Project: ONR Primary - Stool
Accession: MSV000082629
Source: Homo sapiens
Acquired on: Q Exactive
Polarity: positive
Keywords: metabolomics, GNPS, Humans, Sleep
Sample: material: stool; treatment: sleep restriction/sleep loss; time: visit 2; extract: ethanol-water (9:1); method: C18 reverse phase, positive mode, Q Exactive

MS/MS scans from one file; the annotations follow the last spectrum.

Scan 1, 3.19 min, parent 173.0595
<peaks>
173.0597 ... 100 precursor
145.0647 ... 81 C10H9O+
117.0698 ... 68 C9H9+
115.0542 ... 62 C9H7+
103.0542 ... 22 C8H7+
155.0602 ... 11
91.0542 ... 6 C7H7+
130.0413 ... 5
146.0681 ... 4
161.0597 ... 4
143.0490 ... 3
118.0729 ... 3
</peaks>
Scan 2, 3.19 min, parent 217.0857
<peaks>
217.0859 ... 100 precursor
156.0568 ... 39 C11H8O+•
202.0622 ... 22 C12H10O3+•
184.0518 ... 9 C12H8O2+•
157.0601 ... 2
128.0617 ... 2
173.0600 ... 2 C11H9O2+
174.0677 ... 2
</peaks>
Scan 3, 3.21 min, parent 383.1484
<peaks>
383.1501 ... 100 precursor
89.0597 ... 52
351.1230 ... 49 C21H19O5+
263.1060 ... 31 C18H15O2+
330.1096 ... 30 C18H18O6+•
323.1268 ... 26 C20H19O4+
368.1275 ... 26
291.1007 ... 26 C19H15O3+
352.1282 ... 26
99.0441 ... 21 C5H7O2+
229.0868 ... 20
87.0441 ... 19 C4H7O2+
69.0338 ... 16 C4H5O+
336.0986 ... 16 C20H16O5+•
</peaks>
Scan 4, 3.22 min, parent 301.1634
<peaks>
121.1010 ... 100 C9H13+
245.1382 ... 91 C12H21O5+
163.1115 ... 62 C11H15O+
139.1116 ... 49 C9H15O+
227.1282 ... 40 C12H19O4+
301.1636 ... 39 precursor
255.1128 ... 36
135.1169 ... 35 C10H15+
93.0698 ... 32 C7H9+
145.1012 ... 27 C11H13+
79.0543 ... 22 C6H7+
95.0854 ... 21 C7H11+
121.0648 ... 20 C8H9O+
181.1220 ... 19 C11H17O2+
</peaks>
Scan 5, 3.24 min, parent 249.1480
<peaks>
249.1483 ... 100 precursor
189.1270 ... 49 C13H17O+
191.1066 ... 33 C12H15O2+
231.1375 ... 31 C15H19O2+
189.0907 ... 21 C12H13O2+
111.0804 ... 20 C7H11O+
207.1378 ... 18 C13H19O2+
163.1117 ... 18 C11H15O+
123.0803 ... 17 C8H11O+
135.0802 ... 16 C9H11O+
167.1065 ... 16 C10H15O2+
159.0802 ... 14 C11H11O+
171.1164 ... 13 C13H15+
213.1274 ... 13 C15H17O+
</peaks>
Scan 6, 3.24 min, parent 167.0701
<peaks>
167.0702 ... 100 precursor
123.0439 ... 13 C7H7O2+
107.0854 ... 10
79.0544 ... 6 C6H7+
107.0491 ... 5 C7H7O+
149.0961 ... 5
109.0649 ... 5 C7H9O+
152.0466 ... 4 C8H8O3+•
124.0520 ... 4 C7H8O2+•
121.1009 ... 4
93.0697 ... 4 C7H9+
84.9596 ... 3
81.0699 ... 3 C6H9+
78.0463 ... 3 C6H6+•
</peaks>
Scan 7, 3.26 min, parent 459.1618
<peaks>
232.0704 ... 100 C11H13NaO4+•
459.1621 ... 57 precursor
166.0860 ... 14
233.0750 ... 7
217.0475 ... 6 C10H10NaO4+
</peaks>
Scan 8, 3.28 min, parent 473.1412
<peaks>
248.0653 ... 100 C11H13NaO5+•
473.1397 ... 81 precursor
217.0475 ... 22 C10H10NaO4+
249.0707 ... 9
218.0543 ... 9
231.0646 ... 8 C13H11O4+
443.1308 ... 8 C21H24NaO9+
109.0649 ... 7 C7H9O+
324.9587 ... 7
210.2282 ... 6
442.0083 ... 6
277.8885 ... 6
181.0501 ... 5 C9H9O4+
104.1329 ... 5
</peaks>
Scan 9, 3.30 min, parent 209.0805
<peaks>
149.0597 ... 100 C9H9O2+
125.0596 ... 86 C7H9O2+
121.0647 ... 64 C8H9O+
177.0545 ... 48 C10H9O3+
106.0412 ... 48 C7H6O+•
93.0334 ... 46 C6H5O+
149.0959 ... 39
97.0647 ... 39 C6H9O+
209.0810 ... 36 precursor
181.0859 ... 24 C10H13O3+
93.0699 ... 22 C7H9+
91.0542 ... 19 C7H7+
69.0337 ... 19 C4H5O+
163.1116 ... 19
</peaks>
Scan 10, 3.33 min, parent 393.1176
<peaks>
151.0389 ... 100 C8H7O3+
178.0622 ... 48 C10H10O3+•
197.0441 ... 39 C9H9O5+
196.0729 ... 29 C10H12O4+•
153.0542 ... 11 C8H9O3+
195.0647 ... 11 C10H11O4+
204.0436 ... 9
167.0703 ... 9 C9H11O3+
125.0596 ... 8 C7H9O2+
71.0131 ... 7 C3H3O2+
135.0442 ... 7 C8H7O2+
177.0544 ... 7 C10H9O3+
125.0962 ... 6 C8H13O+
137.0594 ... 6 C8H9O2+
</peaks>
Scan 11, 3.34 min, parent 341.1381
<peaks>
107.0492 ... 100 C7H7O+
153.0546 ... 74 C8H9O3+
313.1422 ... 72 C19H21O4+
187.0752 ... 70 C12H11O2+
191.0702 ... 69 C11H11O3+
323.1277 ... 69 C20H19O4+
159.0803 ... 45 C11H11O+
267.1566 ... 43
217.0849 ... 36 C13H13O3+
205.0858 ... 34 C12H13O3+
133.0648 ... 34 C9H9O+
137.0597 ... 32 C8H9O2+
203.0698 ... 29 C12H11O3+
204.0777 ... 26 C12H12O3+•
</peaks>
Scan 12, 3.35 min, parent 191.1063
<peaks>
191.1064 ... 100 precursor
145.1011 ... 75 C11H13+
163.0754 ... 55 C10H11O2+
131.0491 ... 50 C9H7O+
109.0647 ... 46 C7H9O+
103.0542 ... 37 C8H7+
173.0962 ... 31 C12H13O+
131.0854 ... 26 C10H11+
105.0699 ... 25 C8H9+
148.0518 ... 21 C9H8O2+•
163.1116 ... 21 C11H15O+
119.0856 ... 15 C9H11+
107.0489 ... 13 C7H7O+
133.1011 ... 13 C10H13+
</peaks>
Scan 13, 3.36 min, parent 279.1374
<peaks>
279.1375 ... 100 precursor
223.0754 ... 36 C15H11O2+
237.0909 ... 30 C16H13O2+
261.1270 ... 22 C19H17O+
211.0749 ... 12 C14H11O2+
251.1075 ... 12
225.0909 ... 8 C15H13O2+
107.0491 ... 6 C7H7O+
233.0969 ... 6 C17H13O+
238.0974 ... 6
197.0601 ... 6 C13H9O2+
199.0750 ... 5 C13H11O2+
219.0804 ... 4 C16H11O+
204.0437 ... 4
</peaks>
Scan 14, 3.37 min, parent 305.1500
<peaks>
180.1018 ... 100 C10H14NO2+
287.1384 ... 39 C16H19N2O3+
245.1285 ... 32 C14H17N2O2+
166.0863 ... 19 C9H12NO2+
138.0913 ... 13 C8H12NO+
245.1654 ... 10
95.0857 ... 7 C7H11+
124.0756 ... 6 C7H10NO+
181.1053 ... 6
108.0807 ... 4 C7H10N+
259.1433 ... 4 C15H19N2O2+
242.1168 ... 4 C15H16NO2+
162.0914 ... 3
200.1067 ... 3
</peaks>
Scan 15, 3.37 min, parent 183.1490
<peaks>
72.0810 ... 100 C4H10N+
123.0440 ... 45
95.0490 ... 34 C6H7O+
99.0440 ... 18
123.0804 ... 17 C8H11O+
155.0699 ... 15
140.0469 ... 13
125.0595 ... 12
165.0912 ... 11
137.0961 ... 11 C9H13O+
97.0648 ... 10 C6H9O+
95.0855 ... 8 C7H11+
156.1383 ... 7 C9H18NO+
93.0699 ... 7 C7H9+
</peaks>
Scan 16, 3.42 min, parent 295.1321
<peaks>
237.0908 ... 100 C16H13O2+
219.0804 ... 16 C16H11O+
211.0752 ... 15 C14H11O2+
199.0751 ... 14 C13H11O2+
295.1324 ... 10 precursor
197.0119 ... 8
238.0939 ... 8
225.0909 ... 8 C15H13O2+
209.0963 ... 8 C15H13O+
267.1008 ... 7 C17H15O3+
277.1216 ... 5 C19H17O2+
191.0855 ... 4 C15H11+
249.0903 ... 4
267.0546 ... 3
</peaks>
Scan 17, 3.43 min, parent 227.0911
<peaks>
167.0702 ... 100 C9H11O3+
178.0623 ... 60 C10H10O3+•
209.0809 ... 38 C11H13O4+
227.0902 ... 24 precursor
166.0625 ... 22 C9H10O3+•
139.0754 ... 20 C8H11O2+
195.0648 ... 19 C10H11O4+
181.0858 ... 17 C10H13O3+
163.0389 ... 13 C9H7O3+
152.0467 ... 13 C8H8O3+•
155.0706 ... 10 C8H11O3+
109.0648 ... 9 C7H9O+
208.0976 ... 8
125.0958 ... 8 C8H13O+
</peaks>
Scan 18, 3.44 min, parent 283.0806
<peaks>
181.0494 ... 100 C9H9O4+
283.0799 ... 25 precursor
140.0466 ... 15 C7H8O3+•
85.0284 ... 11 C4H5O2+
121.0282 ... 9 C7H5O2+
155.0702 ... 9 C8H11O3+
182.0529 ... 6
95.0490 ... 4 C6H7O+
123.0441 ... 4 C7H7O2+
57.0339 ... 4
99.0438 ... 4
</peaks>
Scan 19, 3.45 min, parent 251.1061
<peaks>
251.1064 ... 100 precursor
223.0757 ... 20 C15H11O2+
223.1111 ... 13 C16H15O+
233.0962 ... 11 C17H13O+
205.1012 ... 8 C16H13+
236.0833 ... 6 C16H12O2+•
210.0674 ... 4 C14H10O2+•
209.0965 ... 2 C15H13O+
237.0908 ... 2 C16H13O2+
195.0802 ... 2 C14H11O+
224.0786 ... 2
183.0804 ... 1 C13H11O+
234.0996 ... 1
164.1434 ... 1
</peaks>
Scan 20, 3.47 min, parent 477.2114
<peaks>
279.1374 ... 100 C19H19O2+
297.1479 ... 81 C19H21O3+
237.0910 ... 39 C16H13O2+
223.0754 ... 31 C15H11O2+
99.0803 ... 23 C6H11O+
211.0752 ... 22 C14H11O2+
261.1265 ... 14 C19H17O+
199.0751 ... 14 C13H11O2+
251.1069 ... 13 C17H15O2+
85.0285 ... 12 C4H5O2+
298.1510 ... 9
213.0906 ... 8 C14H13O2+
280.1406 ... 8
225.0911 ... 7 C15H13O2+
</peaks>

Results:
1 (173.0595): The ion is C11H9O2+. Confidence 1.00.
2 (217.0857): The ion is C13H13O3+.
3 (383.1484): The ion is C22H23O6+.
4 (301.1634): The ion is C15H25O6+.
5 (249.1480): The ion is C15H21O3+.
6 (167.0701): The ion is C9H11O3+.
7 (459.1618): C22H28NaO9+; most likely C22H28O9 as [M+Na]+. No structure assigned.
Chance of each structure for C22H28O9 [M+Na]+: COc1cc(C(O)C(CO)Oc2c(OC)cc(C=CCO)cc2OC)cc(OC)c1O, p=49% | something else, p=51%
8 (473.1412): The ion is C22H26NaO10+.
9 (209.0805): The ion is C11H13O4+. Confidence 1.00.
10 (393.1176): C19H21O9+; most likely C19H20O9 as [M+H]+. No structure assigned. Confidence 0.77.
Chance of each structure for C19H20O9 [M+H]+: COc1cc(C(=O)C(CO)Oc2c(OC)cc(C(=O)O)cc2OC)ccc1O (in silico), p=18% | something else, p=82%
11 (341.1381): The ion is C20H21O5+. Confidence 1.00.
12 (191.1063): The ion is C12H15O2+.
Chance of each structure for C12H14O2 [M+H]+: Ligustilide, CCCC=C1OC(=O)C2=C1CCC=C2, p=17% | something else, p=83%
13 (279.1374): The ion is C19H19O2+.
14 (305.1500): C16H21N2O4+; most likely C16H20N2O4 as [M+H]+. No structure assigned.
15 (183.1490): C10H19N2O+; most likely C10H18N2O as [M+H]+. No structure assigned. Confidence 0.96.
16 (295.1321): The ion is C19H19O3+. Confidence 1.00.
17 (227.0911): C11H15O5+; most likely C11H14O5 as [M+H]+. No structure assigned. Confidence 0.82.
18 (283.0806): C13H15O7+; most likely C13H14O7 as [M+H]+. No structure assigned. Confidence 0.80.
Chance of each structure for C13H14O7 [M+H]+: COc1cc(C(=O)OC2COC(=O)C2)cc(OC)c1O (in silico), p=19% | something else, p=81%
19 (251.1061): The ion is C17H15O2+.
20 (477.2114): C25H33O9+; most likely C25H32O9 as [M+H]+. No structure assigned.
